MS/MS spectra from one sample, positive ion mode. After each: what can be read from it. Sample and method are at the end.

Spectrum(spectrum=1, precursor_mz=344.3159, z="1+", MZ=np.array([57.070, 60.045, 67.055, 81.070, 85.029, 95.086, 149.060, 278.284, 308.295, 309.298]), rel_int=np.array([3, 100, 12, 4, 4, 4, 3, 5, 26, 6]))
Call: Ion C20H42NO3+, likely [M+H]+ of C20H41NO3; structure open. (p = 0.95). tR 284 s.
Assigned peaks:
308.295 C20H38NO+ (2 H2O lost)
278.284 C19H36N+ (CH6O3 lost)
95.086 C7H11+
81.070 C6H9+
67.055 C5H7+
60.045 C2H6NO+

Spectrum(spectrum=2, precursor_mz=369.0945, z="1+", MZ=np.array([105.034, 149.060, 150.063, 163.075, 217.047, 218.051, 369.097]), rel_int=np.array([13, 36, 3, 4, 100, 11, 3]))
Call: Ion C18H18NaO7+, likely [M+Na]+ of C18H18O7; structure open. Another ion of the same compound would help confirm this. (p = 0.93). tR 285 s.
Assigned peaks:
369.097 precursor
217.047 C10H10NaO4+ (C8H8O3 lost)
163.075 C10H11O2+
149.060 C9H9O2+
105.034 C7H5O+

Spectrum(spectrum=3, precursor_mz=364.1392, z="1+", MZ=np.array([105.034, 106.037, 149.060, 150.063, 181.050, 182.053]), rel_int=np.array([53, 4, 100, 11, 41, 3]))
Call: Ion C18H22NO7+, likely [M+NH4]+ of C18H18O7; structure open. Class: Benzene and substituted derivatives. (p = 0.99). tR 285 s.
Assigned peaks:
181.050 C9H9O4+ (C9H13NO3 lost)
149.060 C9H9O2+
105.034 C7H5O+

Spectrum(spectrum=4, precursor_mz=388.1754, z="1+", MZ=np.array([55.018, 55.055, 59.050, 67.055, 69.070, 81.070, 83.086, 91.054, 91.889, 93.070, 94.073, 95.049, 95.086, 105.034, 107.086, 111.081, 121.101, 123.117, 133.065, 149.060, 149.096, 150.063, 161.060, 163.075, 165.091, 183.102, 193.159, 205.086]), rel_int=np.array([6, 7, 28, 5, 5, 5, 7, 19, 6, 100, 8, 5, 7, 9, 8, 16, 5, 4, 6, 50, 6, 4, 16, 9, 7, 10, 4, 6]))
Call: Ion C21H26NO6+, likely [M+NH4]+ of C21H22O6; structure open. (p = 0.94). tR 288 s.
Assigned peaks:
205.086 C12H13O3+ (C9H13NO3 lost)
193.159 C13H21O+ (C8H5NO5 lost)
183.102 C10H15O3+
165.091 C10H13O2+
163.075 C10H11O2+
161.060 C10H9O2+
149.096 C10H13O+
149.060 C9H9O2+
133.065 C9H9O+
123.117 C9H15+
121.101 C9H13+
111.081 C7H11O+
107.086 C8H11+
105.034 C7H5O+
95.086 C7H11+
95.049 C6H7O+
93.070 C7H9+
91.054 C7H7+
83.086 C6H11+
81.070 C6H9+
69.070 C5H9+
67.055 C5H7+
59.050 C3H7O+
55.055 C4H7+
55.018 C3H3O+

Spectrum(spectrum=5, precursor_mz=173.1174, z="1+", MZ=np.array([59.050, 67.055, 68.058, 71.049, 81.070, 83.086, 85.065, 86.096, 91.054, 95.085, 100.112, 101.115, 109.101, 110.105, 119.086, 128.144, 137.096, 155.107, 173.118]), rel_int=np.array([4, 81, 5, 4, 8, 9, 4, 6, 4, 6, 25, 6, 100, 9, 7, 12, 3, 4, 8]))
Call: Ion C9H17O3+, likely [M+H]+ of C9H16O3; structure open. (p = 0.94). tR 289 s.
Assigned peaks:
173.118 precursor
119.086 C9H11+ (3 H2O lost)
109.101 C8H13+ (CH2O2 + H2O lost)
95.085 C7H11+ (C2H6O3 lost)
91.054 C7H7+ (C2H10O3 lost)
85.065 C5H9O+ (C4H8O2 lost)
83.086 C6H11+ (C3H6O3 lost)
81.070 C6H9+ (C3H8O3 lost)
67.055 C5H7+ (C4H10O3 lost)
59.050 C3H7O+ (C6H10O2 lost)

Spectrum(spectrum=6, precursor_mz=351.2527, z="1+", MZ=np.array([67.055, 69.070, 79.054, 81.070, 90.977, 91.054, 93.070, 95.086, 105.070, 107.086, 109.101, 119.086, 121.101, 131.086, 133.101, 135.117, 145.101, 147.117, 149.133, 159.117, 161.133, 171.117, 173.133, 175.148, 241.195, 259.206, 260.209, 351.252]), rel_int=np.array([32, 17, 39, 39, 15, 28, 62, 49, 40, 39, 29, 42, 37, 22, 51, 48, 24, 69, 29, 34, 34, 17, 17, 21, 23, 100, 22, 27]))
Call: The ion is C21H35O4+. (p = 1.00). tR 289 s.
Assigned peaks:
351.252 precursor
259.206 C18H27O+ (C3H8O3 lost)
241.195 C18H25+ (C3H10O4 lost)
175.148 C13H19+ (C8H16O4 lost)
173.133 C13H17+ (C8H18O4 lost)
171.117 C13H15+ (C8H20O4 lost)
161.133 C12H17+ (C9H18O4 lost)
159.117 C12H15+ (C9H20O4 lost)
149.133 C11H17+
147.117 C11H15+
145.101 C11H13+
135.117 C10H15+
133.101 C10H13+
131.086 C10H11+
121.101 C9H13+
119.086 C9H11+
109.101 C8H13+
107.086 C8H11+
105.070 C8H9+
95.086 C7H11+
93.070 C7H9+
91.054 C7H7+
81.070 C6H9+
79.054 C6H7+
69.070 C5H9+
67.055 C5H7+

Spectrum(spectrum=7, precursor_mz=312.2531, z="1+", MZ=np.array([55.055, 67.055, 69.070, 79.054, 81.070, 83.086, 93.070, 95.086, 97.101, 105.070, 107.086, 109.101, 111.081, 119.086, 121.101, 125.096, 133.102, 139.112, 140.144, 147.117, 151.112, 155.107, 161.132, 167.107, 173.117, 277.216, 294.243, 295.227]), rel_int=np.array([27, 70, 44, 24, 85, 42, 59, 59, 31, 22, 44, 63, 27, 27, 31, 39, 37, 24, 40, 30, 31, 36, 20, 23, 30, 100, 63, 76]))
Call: The ion is C18H34NO3+. (p = 1.00). tR 289 s.
Assigned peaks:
295.227 C18H31O3+ (NH3 lost)
294.243 C18H32NO2+ (H2O lost)
277.216 C18H29O2+ (H2O + NH3 lost)
173.117 C9H17O3+ (C9H17N lost)
167.107 C10H15O2+ (C8H19NO lost)
161.132 C12H17+ (C6H17NO3 lost)
155.107 C9H15O2+ (C9H19NO lost)
151.112 C10H15O+ (C8H19NO2 lost)
147.117 C11H15+ (C7H19NO3 lost)
139.112 C9H15O+ (C9H19NO2 lost)
133.102 C10H13+ (C8H21NO3 lost)
125.096 C8H13O+ (C10H21NO2 lost)
121.101 C9H13+ (C9H21NO3 lost)
119.086 C9H11+ (C9H23NO3 lost)
111.081 C7H11O+
109.101 C8H13+
107.086 C8H11+
105.070 C8H9+
97.101 C7H13+
95.086 C7H11+
93.070 C7H9+
83.086 C6H11+
81.070 C6H9+
79.054 C6H7+
69.070 C5H9+
67.055 C5H7+
55.055 C4H7+

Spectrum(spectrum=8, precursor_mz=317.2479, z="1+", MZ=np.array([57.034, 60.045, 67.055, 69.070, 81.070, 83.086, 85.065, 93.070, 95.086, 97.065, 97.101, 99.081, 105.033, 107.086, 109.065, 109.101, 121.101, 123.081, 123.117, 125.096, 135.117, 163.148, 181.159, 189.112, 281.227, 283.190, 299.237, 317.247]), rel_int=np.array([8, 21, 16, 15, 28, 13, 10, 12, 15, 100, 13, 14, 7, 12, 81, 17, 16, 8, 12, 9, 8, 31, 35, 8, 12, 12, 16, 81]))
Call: Ion C21H33O2+, likely [M+H]+ of C21H32O2; structure open. (p = 0.95). tR 289 s.
Assigned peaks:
317.247 precursor
299.237 C21H31O+ (H2O lost)
281.227 C21H29+ (2 H2O lost)
181.159 C12H21O+ (C9H12O lost)
163.148 C12H19+ (C9H14O2 lost)
135.117 C10H15+ (C11H18O2 lost)
125.096 C8H13O+ (C13H20O lost)
123.117 C9H15+ (C12H18O2 lost)
123.081 C8H11O+ (C13H22O lost)
121.101 C9H13+ (C12H20O2 lost)
109.101 C8H13+
109.065 C7H9O+
107.086 C8H11+
105.033 C7H5O+
99.081 C6H11O+
97.101 C7H13+
97.065 C6H9O+
95.086 C7H11+
93.070 C7H9+
85.065 C5H9O+
83.086 C6H11+
81.070 C6H9+
69.070 C5H9+
67.055 C5H7+
57.034 C3H5O+
Ranked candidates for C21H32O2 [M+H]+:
9% 20-hydroxypregn-4-en-3-one, CC(O)C1CCC2C3CCC4=CC(=O)CCC4(C)C3CCC12C
7% Calusterone, CC1CC2=CC(=O)CCC2(C)C2CCC3(C)C(CCC3(C)O)C12
84% other

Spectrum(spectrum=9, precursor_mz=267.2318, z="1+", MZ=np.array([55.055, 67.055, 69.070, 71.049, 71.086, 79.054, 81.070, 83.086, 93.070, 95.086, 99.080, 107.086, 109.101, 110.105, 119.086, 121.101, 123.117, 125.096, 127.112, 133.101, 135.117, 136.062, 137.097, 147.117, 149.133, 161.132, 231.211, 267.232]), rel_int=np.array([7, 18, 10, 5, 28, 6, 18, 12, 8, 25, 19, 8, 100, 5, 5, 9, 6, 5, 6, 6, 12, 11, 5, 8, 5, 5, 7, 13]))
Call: Ion C17H31O2+, likely [M+H]+ of C17H30O2; structure open. (p = 0.76). tR 290 s.
Assigned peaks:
267.232 precursor
231.211 C17H27+ (2 H2O lost)
149.133 C11H17+ (C6H14O2 lost)
137.097 C9H13O+ (C8H18O lost)
135.117 C10H15+ (C7H16O2 lost)
133.101 C10H13+ (C7H18O2 lost)
127.112 C8H15O+ (C9H16O lost)
125.096 C8H13O+ (C9H18O lost)
123.117 C9H15+ (C8H16O2 lost)
121.101 C9H13+ (C8H18O2 lost)
119.086 C9H11+ (C8H20O2 lost)
109.101 C8H13+ (C9H18O2 lost)
107.086 C8H11+ (C9H20O2 lost)
99.080 C6H11O+ (C11H20O lost)
95.086 C7H11+ (C10H20O2 lost)
93.070 C7H9+ (C10H22O2 lost)
83.086 C6H11+ (C11H20O2 lost)
81.070 C6H9+ (C11H22O2 lost)
79.054 C6H7+ (C11H24O2 lost)
71.086 C5H11+ (C12H20O2 lost)
71.049 C4H7O+ (C13H24O lost)
69.070 C5H9+ (C12H22O2 lost)
67.055 C5H7+
55.055 C4H7+

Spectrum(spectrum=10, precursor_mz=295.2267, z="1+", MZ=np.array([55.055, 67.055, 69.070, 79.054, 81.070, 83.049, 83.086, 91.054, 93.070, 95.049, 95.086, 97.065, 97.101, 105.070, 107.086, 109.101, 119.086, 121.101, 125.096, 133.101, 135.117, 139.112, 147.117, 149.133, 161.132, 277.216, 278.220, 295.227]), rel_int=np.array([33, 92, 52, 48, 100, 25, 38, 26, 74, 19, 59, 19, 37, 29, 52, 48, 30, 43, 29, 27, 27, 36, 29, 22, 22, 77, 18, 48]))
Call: The ion is C18H31O3+. (p = 1.00). tR 290 s.
Assigned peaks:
295.227 precursor
277.216 C18H29O2+ (H2O lost)
161.132 C12H17+ (C6H14O3 lost)
149.133 C11H17+ (C7H14O3 lost)
147.117 C11H15+ (C7H16O3 lost)
139.112 C9H15O+ (C9H16O2 lost)
135.117 C10H15+ (C8H16O3 lost)
133.101 C10H13+ (C8H18O3 lost)
125.096 C8H13O+ (C10H18O2 lost)
121.101 C9H13+ (C9H18O3 lost)
119.086 C9H11+ (C9H20O3 lost)
109.101 C8H13+ (C10H18O3 lost)
107.086 C8H11+ (C10H20O3 lost)
105.070 C8H9+ (C10H22O3 lost)
97.101 C7H13+ (C11H18O3 lost)
97.065 C6H9O+ (C12H22O2 lost)
95.086 C7H11+
95.049 C6H7O+
93.070 C7H9+
91.054 C7H7+
83.086 C6H11+
83.049 C5H7O+
81.070 C6H9+
79.054 C6H7+
69.070 C5H9+
67.055 C5H7+
55.055 C4H7+

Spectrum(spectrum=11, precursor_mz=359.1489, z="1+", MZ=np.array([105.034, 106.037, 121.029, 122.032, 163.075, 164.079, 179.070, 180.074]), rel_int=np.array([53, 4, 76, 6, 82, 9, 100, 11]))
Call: Ion C20H23O6+, likely [M+H]+ of C20H22O6; structure open. Class: Benzene and substituted derivatives. (p = 0.98). tR 293 s.
Assigned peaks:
179.070 C10H11O3+ (C10H12O3 lost)
163.075 C10H11O2+ (C10H12O4 lost)
121.029 C7H5O2+
105.034 C7H5O+

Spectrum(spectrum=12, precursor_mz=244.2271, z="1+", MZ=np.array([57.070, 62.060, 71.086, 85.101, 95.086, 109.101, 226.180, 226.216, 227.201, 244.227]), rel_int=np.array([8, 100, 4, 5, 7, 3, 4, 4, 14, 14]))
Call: Putatively N-lauroylethanolamine (C14H29NO2, [M+H]+): CCCCCCCCCCCC(=O)NCCO Lipid shorthand: NAE 12:0. Chain, branch and double-bond positions are not determined. tR 293 s.
Assigned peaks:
244.227 precursor
227.201 C14H27O2+ (NH3 lost)
226.216 C14H28NO+ (H2O lost)
109.101 C8H13+ (C6H17NO2 lost)
95.086 C7H11+ (C7H19NO2 lost)
71.086 C5H11+ (C9H19NO2 lost)
62.060 C2H8NO+ (C12H22O lost)
57.070 C4H9+ (C10H21NO2 lost)

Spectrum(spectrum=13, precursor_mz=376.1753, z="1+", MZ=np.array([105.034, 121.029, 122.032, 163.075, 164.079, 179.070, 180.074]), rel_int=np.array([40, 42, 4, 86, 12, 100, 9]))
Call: Ion C20H26NO6+, likely [M+NH4]+ of C20H22O6; structure open. Class: Benzene and substituted derivatives. (p = 0.99). tR 294 s.
Assigned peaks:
179.070 C10H11O3+ (C10H15NO3 lost)
163.075 C10H11O2+
121.029 C7H5O2+
105.034 C7H5O+

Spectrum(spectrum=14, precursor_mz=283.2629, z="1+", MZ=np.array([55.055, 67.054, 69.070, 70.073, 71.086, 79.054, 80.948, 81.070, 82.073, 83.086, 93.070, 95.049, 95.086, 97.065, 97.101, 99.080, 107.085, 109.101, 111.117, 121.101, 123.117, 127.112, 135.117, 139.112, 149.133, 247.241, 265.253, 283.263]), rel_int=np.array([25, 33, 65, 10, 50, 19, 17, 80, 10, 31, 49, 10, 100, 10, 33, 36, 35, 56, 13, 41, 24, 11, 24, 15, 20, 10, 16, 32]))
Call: Ion C18H35O2+, likely [M+H]+ of C18H34O2; structure open. (p = 0.78). tR 295 s.
Assigned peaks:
283.263 precursor
265.253 C18H33O+ (H2O lost)
247.241 C18H31+ (2 H2O lost)
149.133 C11H17+ (C7H18O2 lost)
139.112 C9H15O+ (C9H20O lost)
135.117 C10H15+ (C8H20O2 lost)
127.112 C8H15O+ (C10H20O lost)
123.117 C9H15+ (C9H20O2 lost)
121.101 C9H13+ (C9H22O2 lost)
111.117 C8H15+ (C10H20O2 lost)
109.101 C8H13+ (C10H22O2 lost)
107.085 C8H11+ (C10H24O2 lost)
99.080 C6H11O+ (C12H24O lost)
97.101 C7H13+ (C11H22O2 lost)
97.065 C6H9O+ (C12H26O lost)
95.086 C7H11+ (C11H24O2 lost)
95.049 C6H7O+ (C12H28O lost)
93.070 C7H9+ (C11H26O2 lost)
83.086 C6H11+
81.070 C6H9+
79.054 C6H7+
71.086 C5H11+
69.070 C5H9+
67.054 C5H7+
55.055 C4H7+

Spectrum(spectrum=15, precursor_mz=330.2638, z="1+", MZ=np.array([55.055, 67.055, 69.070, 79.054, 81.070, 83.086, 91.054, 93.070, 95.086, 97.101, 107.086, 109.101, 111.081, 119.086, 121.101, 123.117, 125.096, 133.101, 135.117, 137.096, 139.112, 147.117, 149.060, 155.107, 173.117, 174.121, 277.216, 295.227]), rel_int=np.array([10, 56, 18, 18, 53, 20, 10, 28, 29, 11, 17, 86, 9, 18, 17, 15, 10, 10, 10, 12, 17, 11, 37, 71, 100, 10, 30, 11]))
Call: The ion is C18H36NO4+. (p = 1.00). tR 297 s.
Assigned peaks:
295.227 C18H31O3+ (H2O + NH3 lost)
277.216 C18H29O2+ (2 H2O + NH3 lost)
173.117 C9H17O3+ (C9H19NO lost)
155.107 C9H15O2+ (C9H21NO2 lost)
149.060 C9H9O2+ (C9H27NO2 lost)
147.117 C11H15+ (C7H21NO4 lost)
139.112 C9H15O+ (C9H21NO3 lost)
137.096 C9H13O+ (C9H23NO3 lost)
135.117 C10H15+ (C8H21NO4 lost)
133.101 C10H13+ (C8H23NO4 lost)
125.096 C8H13O+
123.117 C9H15+
121.101 C9H13+
119.086 C9H11+
111.081 C7H11O+
109.101 C8H13+
107.086 C8H11+
97.101 C7H13+
95.086 C7H11+
93.070 C7H9+
91.054 C7H7+
83.086 C6H11+
81.070 C6H9+
79.054 C6H7+
69.070 C5H9+
67.055 C5H7+
55.055 C4H7+

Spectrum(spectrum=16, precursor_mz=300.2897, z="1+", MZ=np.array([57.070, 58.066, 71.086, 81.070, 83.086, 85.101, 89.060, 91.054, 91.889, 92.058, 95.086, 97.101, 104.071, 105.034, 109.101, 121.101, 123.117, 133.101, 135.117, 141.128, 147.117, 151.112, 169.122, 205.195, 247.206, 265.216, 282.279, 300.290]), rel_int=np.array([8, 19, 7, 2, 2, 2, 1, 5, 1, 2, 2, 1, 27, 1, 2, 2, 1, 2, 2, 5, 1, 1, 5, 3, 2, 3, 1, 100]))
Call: The ion is C18H38NO2+. (p = 1.00). tR 299 s.
Assigned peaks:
300.290 precursor
282.279 C18H36NO+ (H2O lost)
205.195 C15H25+ (C3H13NO2 lost)
151.112 C10H15O+ (C8H23NO lost)
147.117 C11H15+ (C7H23NO2 lost)
141.128 C9H17O+ (C9H21NO lost)
135.117 C10H15+ (C8H23NO2 lost)
133.101 C10H13+ (C8H25NO2 lost)
123.117 C9H15+ (C9H23NO2 lost)
121.101 C9H13+ (C9H25NO2 lost)
109.101 C8H13+ (C10H25NO2 lost)
104.071 C4H10NO2+ (C14H28 lost)
97.101 C7H13+
95.086 C7H11+
91.054 C7H7+
85.101 C6H13+
83.086 C6H11+
81.070 C6H9+
71.086 C5H11+
58.066 C3H8N+
57.070 C4H9+

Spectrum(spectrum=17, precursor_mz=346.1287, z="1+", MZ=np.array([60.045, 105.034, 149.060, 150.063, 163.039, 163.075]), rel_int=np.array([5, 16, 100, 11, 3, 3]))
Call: Ion C18H20NO6+, likely [M+NH4]+ of C18H16O6; structure open. Class: Benzene and substituted derivatives. (p = 0.99). tR 304 s.
Assigned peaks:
149.060 C9H9O2+ (C9H11NO4 lost)
105.034 C7H5O+

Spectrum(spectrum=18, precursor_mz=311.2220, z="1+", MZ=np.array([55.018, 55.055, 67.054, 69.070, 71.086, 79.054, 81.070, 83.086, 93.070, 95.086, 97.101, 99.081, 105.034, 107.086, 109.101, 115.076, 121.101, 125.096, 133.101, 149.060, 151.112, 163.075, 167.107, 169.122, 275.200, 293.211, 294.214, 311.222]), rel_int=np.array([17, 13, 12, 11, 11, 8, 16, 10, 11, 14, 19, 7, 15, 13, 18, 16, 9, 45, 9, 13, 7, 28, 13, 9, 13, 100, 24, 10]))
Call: The ion is C18H31O4+. (p = 1.00). tR 305 s.
Assigned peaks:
311.222 precursor
293.211 C18H29O3+ (H2O lost)
275.200 C18H27O2+ (2 H2O lost)
169.122 C10H17O2+ (C8H14O2 lost)
167.107 C10H15O2+ (C8H16O2 lost)
163.075 C10H11O2+ (C8H20O2 lost)
151.112 C10H15O+ (C8H16O3 lost)
149.060 C9H9O2+ (C9H22O2 lost)
133.101 C10H13+ (C8H18O4 lost)
125.096 C8H13O+ (C10H18O3 lost)
121.101 C9H13+ (C9H18O4 lost)
115.076 C6H11O2+ (C12H20O2 lost)
109.101 C8H13+
107.086 C8H11+
105.034 C7H5O+
99.081 C6H11O+
97.101 C7H13+
95.086 C7H11+
93.070 C7H9+
83.086 C6H11+
81.070 C6H9+
79.054 C6H7+
71.086 C5H11+
69.070 C5H9+
67.054 C5H7+
55.055 C4H7+
55.018 C3H3O+

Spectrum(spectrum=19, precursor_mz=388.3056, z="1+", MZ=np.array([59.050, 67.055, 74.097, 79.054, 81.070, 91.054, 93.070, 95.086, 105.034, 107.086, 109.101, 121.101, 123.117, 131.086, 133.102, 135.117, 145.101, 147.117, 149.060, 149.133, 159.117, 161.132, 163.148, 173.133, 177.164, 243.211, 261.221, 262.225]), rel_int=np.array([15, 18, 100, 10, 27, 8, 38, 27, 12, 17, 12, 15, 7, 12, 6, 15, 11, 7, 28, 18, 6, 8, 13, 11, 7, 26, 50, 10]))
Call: The ion is C21H42NO5+. (p = 0.99). tR 306 s.
Assigned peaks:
261.221 C18H29O+ (C3H13NO4 lost)
243.211 C18H27+ (C3H15NO5 lost)
177.164 C13H21+
173.133 C13H17+
163.148 C12H19+
161.132 C12H17+
159.117 C12H15+
149.133 C11H17+
149.060 C9H9O2+
147.117 C11H15+
145.101 C11H13+
135.117 C10H15+
133.102 C10H13+
131.086 C10H11+
123.117 C9H15+
121.101 C9H13+
109.101 C8H13+
107.086 C8H11+
105.034 C7H5O+
95.086 C7H11+
93.070 C7H9+
91.054 C7H7+
81.070 C6H9+
79.054 C6H7+
67.055 C5H7+
59.050 C3H7O+

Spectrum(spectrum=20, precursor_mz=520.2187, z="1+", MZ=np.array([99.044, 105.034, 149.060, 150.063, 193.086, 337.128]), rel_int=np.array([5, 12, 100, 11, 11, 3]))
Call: Ion C26H34NO10+, likely [M+NH4]+ of C26H30O10; structure open. Class: Benzene and substituted derivatives. (p = 0.97). tR 308 s.
Assigned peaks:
193.086 C11H13O3+
149.060 C9H9O2+
105.034 C7H5O+
99.044 C5H7O2+
Ranked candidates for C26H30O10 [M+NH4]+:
23% O=C(CCC(=O)OCCOCCOC(=O)c1ccccc1)OCCOCCOC(=O)c1ccccc1 (in silico)
77% other

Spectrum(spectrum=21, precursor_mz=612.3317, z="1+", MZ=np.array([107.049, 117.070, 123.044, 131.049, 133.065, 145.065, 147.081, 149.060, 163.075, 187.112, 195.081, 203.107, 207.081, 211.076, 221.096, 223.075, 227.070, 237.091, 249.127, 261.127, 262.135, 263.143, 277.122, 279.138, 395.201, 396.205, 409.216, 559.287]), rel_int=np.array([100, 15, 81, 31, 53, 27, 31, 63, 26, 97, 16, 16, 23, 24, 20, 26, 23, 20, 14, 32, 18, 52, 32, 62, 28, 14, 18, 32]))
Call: Ion C38H46NO6+, likely [M+NH4]+ of C38H42O6; structure open. (p = 0.93). tR 310 s.
Assigned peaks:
409.216 C29H29O2+
395.201 C28H27O2+
279.138 C19H19O2+
277.122 C19H17O2+
263.143 C19H19O+
262.135 C19H18O+•
261.127 C19H17O+
249.127 C18H17O+
237.091 C16H13O2+
227.070 C14H11O3+
223.075 C15H11O2+
221.096 C16H13O+
211.076 C14H11O2+
207.081 C15H11O+
203.107 C13H15O2+
195.081 C14H11O+
187.112 C13H15O+
163.075 C10H11O2+
149.060 C9H9O2+
147.081 C10H11O+
145.065 C10H9O+
133.065 C9H9O+
131.049 C9H7O+
123.044 C7H7O2+
117.070 C9H9+
107.049 C7H7O+

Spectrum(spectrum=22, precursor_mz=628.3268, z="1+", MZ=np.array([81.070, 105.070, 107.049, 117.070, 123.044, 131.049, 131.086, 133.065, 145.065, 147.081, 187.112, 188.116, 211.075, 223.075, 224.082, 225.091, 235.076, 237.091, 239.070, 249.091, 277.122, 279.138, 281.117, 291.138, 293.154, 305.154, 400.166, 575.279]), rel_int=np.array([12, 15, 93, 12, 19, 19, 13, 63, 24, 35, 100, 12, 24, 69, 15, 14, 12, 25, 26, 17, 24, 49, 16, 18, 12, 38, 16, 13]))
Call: Ion C38H46NO7+, likely [M+NH4]+ of C38H42O7; structure open. (p = 0.93). tR 311 s.
Assigned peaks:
575.279 C38H39O5+ (2 H2O + NH3 lost)
305.154 C21H21O2+
293.154 C20H21O2+
291.138 C20H19O2+
281.117 C18H17O3+
279.138 C19H19O2+
277.122 C19H17O2+
249.091 C17H13O2+
239.070 C15H11O3+
237.091 C16H13O2+
235.076 C16H11O2+
225.091 C15H13O2+
223.075 C15H11O2+
211.075 C14H11O2+
187.112 C13H15O+
147.081 C10H11O+
145.065 C10H9O+
133.065 C9H9O+
131.086 C10H11+
131.049 C9H7O+
123.044 C7H7O2+
117.070 C9H9+
107.049 C7H7O+
105.070 C8H9+
81.070 C6H9+
Ranked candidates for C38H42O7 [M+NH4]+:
11% Oc1ccc(C=CC(C(O)CCCc2ccc(O)cc2)C2C(O)CC(CCc3ccc(O)cc3)OC2c2ccc(O)cc2)cc1
89% other

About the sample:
Organism: Homo sapiens
Mass spectrometer: Q Exactive
Preparation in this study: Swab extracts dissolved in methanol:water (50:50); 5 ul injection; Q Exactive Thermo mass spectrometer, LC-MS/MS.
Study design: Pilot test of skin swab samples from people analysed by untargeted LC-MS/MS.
Method: Q Exactive, LC-MS/MS
Extract: methanol:water (50:50)
Material: skin swab
Title: CMI Loreal pilot swab samples test
Accession: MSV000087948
